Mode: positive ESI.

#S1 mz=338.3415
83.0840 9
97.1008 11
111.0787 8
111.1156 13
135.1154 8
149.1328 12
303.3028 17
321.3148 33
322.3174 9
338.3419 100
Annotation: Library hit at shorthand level: FA 22:1 amide | C22H43NO | [M+H]+. The chain is known only by its carbons and double bonds. Belongs to fatty acid amide. Elutes at 7.8 min.
Peak assignments: m/z 338.3419 C22H44NO+ (precursor); m/z 321.3148 C22H41O+ (loss of NH3); m/z 303.3028 C22H39+ (loss of H2O + NH3); m/z 149.1328 C11H17+; m/z 135.1154 C10H15+; m/z 111.1156 C8H15+; m/z 111.0787 C7H11O+; m/z 97.1008 C7H13+; m/z 83.0840 C6H11+

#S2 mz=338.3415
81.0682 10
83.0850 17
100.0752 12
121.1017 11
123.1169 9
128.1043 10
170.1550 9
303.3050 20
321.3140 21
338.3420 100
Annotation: C22H44NO+; most likely C22H43NO as [M+H]+. No structure assigned. Likely class: Fatty Acyls. Confidence 0.95. Elutes at 7.8 min.
Peak assignments: m/z 338.3420 C22H44NO+ (precursor); m/z 321.3140 C22H41O+ (loss of NH3); m/z 303.3050 C22H39+ (loss of H2O + NH3); m/z 123.1169 C9H15+; m/z 121.1017 C9H13+; m/z 100.0752 C5H10NO+; m/z 83.0850 C6H11+; m/z 81.0682 C6H9+

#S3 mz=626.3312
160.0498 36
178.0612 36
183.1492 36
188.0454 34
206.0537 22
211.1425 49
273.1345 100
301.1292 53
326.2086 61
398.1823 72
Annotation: C31H44N7O7+; most likely C31H43N7O7 as [M+H]+. No structure assigned. Likely class: Carboxylic acids and derivatives. Confidence 0.95. Elutes at 3.2 min.
Peak assignments: m/z 398.1823 C20H24N5O4+; m/z 301.1292 C15H17N4O3+; m/z 211.1425 C11H19N2O2+; m/z 188.0454 C9H6N3O2+; m/z 183.1492 C10H19N2O+; m/z 178.0612 C8H8N3O2+; m/z 160.0498 C8H6N3O+

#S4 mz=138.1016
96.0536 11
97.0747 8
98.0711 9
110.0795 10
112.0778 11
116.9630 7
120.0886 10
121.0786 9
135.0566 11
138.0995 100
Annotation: Unknown. Elutes at 9.6 min.

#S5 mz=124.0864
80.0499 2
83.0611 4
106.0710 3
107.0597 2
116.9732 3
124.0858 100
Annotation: Ion formula C6H10N3+; adduct and structure open. Confidence 1.00. Elutes at 8.3 min.
Peak assignments: m/z 124.0858 C6H10N3+ (precursor); m/z 107.0597 C6H7N2+ (loss of NH3); m/z 83.0611 C4H7N2+ (loss of C2H3N); m/z 80.0499 C5H6N+ (loss of CH4N2)

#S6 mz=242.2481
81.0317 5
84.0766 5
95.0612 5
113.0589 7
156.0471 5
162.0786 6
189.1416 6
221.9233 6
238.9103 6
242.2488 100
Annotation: No annotation. Elutes at 6.0 min.

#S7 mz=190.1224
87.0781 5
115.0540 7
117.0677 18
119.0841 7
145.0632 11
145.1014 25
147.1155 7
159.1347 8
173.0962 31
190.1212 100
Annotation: Ion formula C12H16NO+; adduct and structure open. Confidence 1.00. Elutes at 3.1 min.
Peak assignments: m/z 190.1212 C12H16NO+ (precursor); m/z 173.0962 C12H13O+ (loss of NH3); m/z 147.1155 C11H15+ (loss of HNCO); m/z 145.1014 C11H13+ (loss of CH3NO); m/z 145.0632 C10H9O+ (loss of C2H7N); m/z 119.0841 C9H11+ (loss of C3H5NO); m/z 115.0540 C9H7+ (loss of C3H9NO)

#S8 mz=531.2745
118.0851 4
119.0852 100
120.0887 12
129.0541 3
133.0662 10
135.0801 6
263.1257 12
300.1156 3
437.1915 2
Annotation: Unassigned. Elutes at 4.0 min.

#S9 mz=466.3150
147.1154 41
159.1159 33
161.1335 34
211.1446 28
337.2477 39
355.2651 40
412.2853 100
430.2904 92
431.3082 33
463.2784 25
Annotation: Ion formula C26H44NO6+; adduct and structure open. Likely class: Steroids and steroid derivatives. Confidence 0.96. Elutes at 3.1 min.
Peak assignments: m/z 430.2904 C26H40NO4+ (loss of 2 H2O); m/z 412.2853 C26H38NO3+ (loss of 3 H2O); m/z 159.1159 C12H15+; m/z 147.1154 C11H15+

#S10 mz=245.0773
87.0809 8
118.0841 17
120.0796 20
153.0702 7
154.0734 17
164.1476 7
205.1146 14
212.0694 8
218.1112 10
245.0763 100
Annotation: Not annotated. Elutes at 3.5 min.

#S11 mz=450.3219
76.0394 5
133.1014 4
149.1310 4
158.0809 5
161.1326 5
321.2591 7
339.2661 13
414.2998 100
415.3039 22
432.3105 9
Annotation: [M+H]+ of C26H43NO5. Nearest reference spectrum Glycoursodeoxycholic acid, CC(CCC(=O)NCC(=O)O)C1CCC2C3C(O)CC4CC(O)CCC4(C)C3CCC12C; the fit is partial, so an isomer is as likely. The isomer Glycohyodeoxycholic acid (CC(CCC(=O)NCC(=O)O)C1CCC2C3CC(O)C4CC(O)CCC4(C)C3CCC12C) fits about as well. (Steroids and steroid derivatives). Elutes at 3.3 min.
Peak assignments: m/z 432.3105 C26H42NO4+ (loss of H2O); m/z 414.2998 C26H40NO3+ (loss of 2 H2O); m/z 339.2661 C24H35O+; m/z 161.1326 C12H17+; m/z 158.0809 C7H12NO3+

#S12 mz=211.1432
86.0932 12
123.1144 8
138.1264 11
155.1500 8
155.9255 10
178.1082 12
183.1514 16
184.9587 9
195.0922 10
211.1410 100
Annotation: No confident match or formula. Elutes at 5.7 min.

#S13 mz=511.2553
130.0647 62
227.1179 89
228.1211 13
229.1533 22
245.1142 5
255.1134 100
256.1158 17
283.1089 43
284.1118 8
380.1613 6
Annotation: C27H35N4O6+; most likely C27H34N4O6 as [M+H]+. No structure assigned. Confidence 0.94. Elutes at 3.0 min.
Peak assignments: m/z 255.1134 C15H15N2O2+; m/z 229.1533 C11H21N2O3+; m/z 227.1179 C14H15N2O+; m/z 130.0647 C9H8N+

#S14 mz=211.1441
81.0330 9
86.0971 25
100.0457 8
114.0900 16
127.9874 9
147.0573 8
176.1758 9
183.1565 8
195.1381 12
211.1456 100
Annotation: No annotation. Elutes at 3.5 min.

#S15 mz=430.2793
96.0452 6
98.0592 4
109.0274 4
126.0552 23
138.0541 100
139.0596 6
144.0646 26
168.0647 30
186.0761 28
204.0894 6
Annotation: Ion formula C22H40NO7+; adduct and structure open. Likely class: Organooxygen compounds. Confidence 0.99. Elutes at 3.6 min.
Candidates for C22H41NO8 [M+H-H2O]+, with the chance of each: CCCCCCCCCCCC(O)CC(=O)OC1C(O)C(CO)OC(O)C1NC(C)=O (0.09); other (0.91)
Peak assignments: m/z 186.0761 C8H12NO4+; m/z 168.0647 C8H10NO3+; m/z 144.0646 C6H10NO3+; m/z 138.0541 C7H8NO2+; m/z 126.0552 C6H8NO2+; m/z 98.0592 C5H8NO+

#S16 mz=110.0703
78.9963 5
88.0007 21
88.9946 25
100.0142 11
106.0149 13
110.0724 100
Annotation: No annotation. Elutes at 9.6 min.

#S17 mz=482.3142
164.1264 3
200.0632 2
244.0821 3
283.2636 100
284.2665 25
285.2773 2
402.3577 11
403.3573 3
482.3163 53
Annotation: No confident match or formula. Elutes at 5.2 min.

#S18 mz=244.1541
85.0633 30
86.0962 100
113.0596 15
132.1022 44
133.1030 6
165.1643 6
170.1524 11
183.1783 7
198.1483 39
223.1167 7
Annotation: Ion formula C12H22NO4+; adduct and structure open. Likely class: Carboxylic acids and derivatives. Confidence 1.00. Elutes at 3.4 min.
Peak assignments: m/z 198.1483 C11H20NO2+ (loss of CH2O2); m/z 170.1524 C10H20NO+ (loss of C2H2O3); m/z 132.1022 C6H14NO2+; m/z 113.0596 C6H9O2+; m/z 86.0962 C5H12N+; m/z 85.0633 C5H9O+

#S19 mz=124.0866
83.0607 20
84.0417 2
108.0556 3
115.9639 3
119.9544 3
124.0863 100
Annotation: Ion formula C6H10N3+; adduct and structure open. Confidence 0.99. Elutes at 8.3 min.
Peak assignments: m/z 124.0863 C6H10N3+ (precursor); m/z 108.0556 C5H6N3+ (loss of CH4); m/z 83.0607 C4H7N2+ (loss of C2H3N)

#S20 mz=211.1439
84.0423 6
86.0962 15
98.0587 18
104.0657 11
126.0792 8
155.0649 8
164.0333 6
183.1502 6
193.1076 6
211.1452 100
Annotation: Unknown. Elutes at 8.1 min.

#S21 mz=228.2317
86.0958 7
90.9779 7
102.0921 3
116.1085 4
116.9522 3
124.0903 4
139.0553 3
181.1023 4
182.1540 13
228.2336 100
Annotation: No confident match or formula. Elutes at 5.3 min.

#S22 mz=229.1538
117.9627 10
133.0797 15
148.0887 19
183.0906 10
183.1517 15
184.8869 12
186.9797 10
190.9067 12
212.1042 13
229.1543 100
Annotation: Unknown. Elutes at 9.9 min.

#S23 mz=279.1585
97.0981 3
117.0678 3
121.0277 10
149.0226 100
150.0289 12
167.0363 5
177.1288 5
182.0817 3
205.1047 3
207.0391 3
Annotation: C16H23O4+; most likely C16H22O4 as [M+H]+. No structure assigned. Likely class: Benzene and substituted derivatives. Confidence 0.91. Elutes at 5.1 min.
Candidates for C16H22O4 [M+H]+, with the chance of each: Diisobutyl phthalate, CC(C)COC(=O)c1ccccc1C(=O)OCC(C)C (0.13); Octyl hydrogen phthalate, CCCCCCCCOC(=O)c1ccccc1C(=O)O (0.09); Dibutyl phthalate, CCCCOC(=O)c1ccccc1C(=O)OCCCC (0.04); other (0.74)
Peak assignments: m/z 149.0226 C8H5O3+; m/z 121.0277 C7H5O2+

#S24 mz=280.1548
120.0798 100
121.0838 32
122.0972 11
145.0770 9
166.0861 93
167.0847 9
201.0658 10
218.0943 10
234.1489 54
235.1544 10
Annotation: Ion formula C15H22NO4+; adduct and structure open. Likely class: Carboxylic acids and derivatives. Confidence 0.99. Elutes at 3.1 min.
Peak assignments: m/z 234.1489 C14H20NO2+ (loss of CH2O2); m/z 218.0943 C13H14O3+•; m/z 167.0847 C13H11+; m/z 166.0861 C9H12NO2+

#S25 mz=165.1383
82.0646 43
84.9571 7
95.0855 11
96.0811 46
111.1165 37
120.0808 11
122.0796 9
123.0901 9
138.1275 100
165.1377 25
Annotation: C10H17N2+; most likely C10H16N2 as [M+H]+. No structure assigned. Confidence 0.95. Elutes at 3.3 min.
Candidates for C10H16N2 [M+H]+, with the chance of each: 2,5-diisocyano-2,5-dimethylhexane, [C-]#[N+]C(C)(C)CCC(C)(C)[N+]#[C-] (0.30); 1,8-diisocyanooctane, [C-]#[N+]CCCCCCCC[N+]#[C-] (0.15); 2,2,5,5-tetramethylhexanedinitrile, CC(C)(C#N)CCC(C)(C)C#N (0.11); 2,5-diisocyano-2,4-dimethylhexane, [C-]#[N+]C(C)C(C)CC(C)(C)[N+]#[C-] (0.05); other (0.39)
Peak assignments: m/z 165.1377 C10H17N2+ (precursor); m/z 138.1275 C9H16N+ (loss of HCN); m/z 123.0901 C7H11N2+ (loss of C3H6); m/z 111.1165 C8H15+ (loss of C2H2N2); m/z 96.0811 C6H10N+ (loss of C4H7N); m/z 95.0855 C7H11+ (loss of C3H6N2); m/z 82.0646 C5H8N+ (loss of C5H9N)

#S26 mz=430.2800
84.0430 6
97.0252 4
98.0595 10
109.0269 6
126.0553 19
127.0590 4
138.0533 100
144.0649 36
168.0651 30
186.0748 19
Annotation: Ion formula C22H40NO7+; adduct and structure open. Likely class: Organooxygen compounds. Confidence 0.99. Elutes at 3.7 min.
Candidates for C22H41NO8 [M+H-H2O]+, with the chance of each: CCCCCCCCCCCC(O)CC(=O)OC1C(O)C(CO)OC(O)C1NC(C)=O (0.09); other (0.91)
Peak assignments: m/z 186.0748 C8H12NO4+; m/z 168.0651 C8H10NO3+; m/z 144.0649 C6H10NO3+; m/z 138.0533 C7H8NO2+; m/z 126.0553 C6H8NO2+; m/z 109.0269 C6H5O2+; m/z 98.0595 C5H8NO+; m/z 84.0430 C4H6NO+

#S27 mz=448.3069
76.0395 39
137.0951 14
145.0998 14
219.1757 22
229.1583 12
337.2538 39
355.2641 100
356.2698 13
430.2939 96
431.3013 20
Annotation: C26H42NO5+; most likely C26H41NO5 as [M+H]+. No structure assigned. Likely class: Steroids and steroid derivatives. Confidence 0.91. Elutes at 3.4 min.
Candidates for C26H41NO5 [M+H]+, with the chance of each: 7-oxo-glycolithocholate, CC(CCC(=O)NCC(=O)O)C1CCC2C3C(=O)CC4CC(O)CCC4(C)C3CCC12C (0.13); CC(CCC(=O)NCC(=O)O)C1CCC2C3CC(=O)C4CC(O)CCC4(C)C3CCC12C (in silico) (0.04); other (0.83)
Peak assignments: m/z 431.3013 C26H41NO4+•; m/z 430.2939 C26H40NO4+ (loss of H2O); m/z 355.2641 C24H35O2+ (loss of C2H7NO3); m/z 229.1583 C16H21O+; m/z 145.0998 C11H13+; m/z 137.0951 C9H13O+; m/z 76.0395 C2H6NO2+

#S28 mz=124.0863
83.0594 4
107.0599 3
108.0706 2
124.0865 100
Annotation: Ion formula C6H10N3+; adduct and structure open. Confidence 1.00. Elutes at 8.1 min.
Peak assignments: m/z 124.0865 C6H10N3+ (precursor); m/z 107.0599 C6H7N2+ (loss of NH3); m/z 83.0594 C4H7N2+ (loss of C2H3N)

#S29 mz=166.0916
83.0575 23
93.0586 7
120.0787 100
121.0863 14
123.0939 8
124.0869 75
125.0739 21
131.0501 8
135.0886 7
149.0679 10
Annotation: No confident match or formula. Elutes at 9.5 min.

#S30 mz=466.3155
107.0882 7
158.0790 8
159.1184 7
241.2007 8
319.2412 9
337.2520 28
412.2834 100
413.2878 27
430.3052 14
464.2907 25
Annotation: Ion formula C26H44NO6+; adduct and structure open. Likely class: Steroids and steroid derivatives. Confidence 0.99. Elutes at 3.2 min.
Peak assignments: m/z 412.2834 C26H38NO3+ (loss of 3 H2O); m/z 337.2520 C24H33O+; m/z 319.2412 C24H31+

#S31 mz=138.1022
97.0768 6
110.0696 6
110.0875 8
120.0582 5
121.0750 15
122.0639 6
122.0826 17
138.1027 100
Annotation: Ion formula C7H12N3+; adduct and structure open. Confidence 1.00. Elutes at 9.9 min.
Peak assignments: m/z 138.1027 C7H12N3+ (precursor); m/z 122.0826 C7H10N2+•; m/z 121.0750 C7H9N2+ (loss of NH3); m/z 110.0696 C5H8N3+ (loss of C2H4); m/z 97.0768 C5H9N2+ (loss of C2H3N)

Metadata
Study organism: Homo sapiens
Acquired on: maXis
Study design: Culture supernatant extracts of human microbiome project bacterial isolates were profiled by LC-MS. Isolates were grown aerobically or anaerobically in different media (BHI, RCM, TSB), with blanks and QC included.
Material: culture supernatant
Strain: Shigella sp. D9
Setting: aerobic
Extract: SPE, 100% methanol elution
Medium: reinforced clostridial medium
Method: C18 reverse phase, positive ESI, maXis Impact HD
Data set: HMP cultures full set
